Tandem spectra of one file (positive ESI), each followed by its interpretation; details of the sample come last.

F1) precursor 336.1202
**MAIN PEAKS [>10%]** 336.120 [precursor], 268.097 [C16H14NO3+ from *C(=O)c1cc2cc3c4c(c2oc1=O)CCCN4CCC3]
**OTHER PEAKS [<10%]** 334.098, 317.092, 316.088, 309.094, 308.089 [C16H15NNaO4+ (C2H4 lost)], 299.078, 298.076, 294.101, 287.112, 286.106, 276.089, 270.103, 269.100, 240.073, 213.111, 212.107 [C14H14NO+]
ID: Coumarin 314, CCOC(=O)c1cc2cc3c4c(c2oc1=O)CCCN4CCC3; C18H19NO4, [M+Na]+. No standard was run. Likely class: Coumarins and derivatives. Estimated probability 0.93. Retention time: 5.6 min.
Candidates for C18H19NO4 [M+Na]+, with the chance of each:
Coumarin 314, CCOC(=O)c1cc2cc3c4c(c2oc1=O)CCCN4CCC3: 0.93
not listed: 0.07

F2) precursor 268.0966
**MAIN PEAKS [>10%]** 268.096 [precursor], 212.107 [C14H14NO+ (C2O2 lost)], 184.112 [C13H14N+ (C3O3 lost)]
**OTHER PEAKS [<10%]** 213.110, 185.116
ID: The ion is C16H14NO3+. Likely class: Coumarins and derivatives. Possibly formed in the source. Estimated probability 0.99. Retention time: 5.6 min.

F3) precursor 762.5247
**MAIN PEAKS [>10%]** 760.607, 660.970, 578.542, 577.519 [C37H69O4+], 575.501 [C37H67O4+], 499.517, 499.372, 498.376, 483.339, 454.064, 413.287, 393.242 [C26H33O3+], 347.303, 340.293, 317.979, 264.243, 186.076 [C8H12NO4+], 184.073
ID: Level 3: PS 34:1 | C40H76NO10P | [M+H]+. Only the total of carbons and double bonds is known. Retention time: 6.2 min.

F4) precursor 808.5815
**MAIN PEAKS [>10%]** 808.588 [precursor], 751.513, 750.513, 749.508 [C41H75NaO8P+ (C3H9N lost)], 627.527, 626.524, 625.517, 624.506 [C35H72NNaO4P+], 604.533, 603.532
**OTHER PEAKS [<10%]** 806.576, 750.697, 605.558, 575.497, 505.347, 468.256, 217.105 [C8H18NaO5+], 184.071
ID: The ion is C44H84NNaO8P+. Estimated probability 0.97. Retention time: 10.0 min.

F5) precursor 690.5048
**MAIN PEAKS [>10%]** 577.517, 576.514, 575.504, 313.278, 251.177 [C12H28O3P+]
**OTHER PEAKS [<10%]** 688.626, 578.535, 483.401, 433.311, 388.357 [C26H46NO+], 366.368, 355.070, 337.276, 310.312 [C20H40NO+], 301.263, 278.218, 269.196, 173.031
ID: The ion is C37H73NO8P+. Estimated probability 0.91. Retention time: 10.2 min.

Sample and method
Acquired on: maXis
Method: C18 reversed phase, ESI, maXis Q-TOF
Run type: standard
Study: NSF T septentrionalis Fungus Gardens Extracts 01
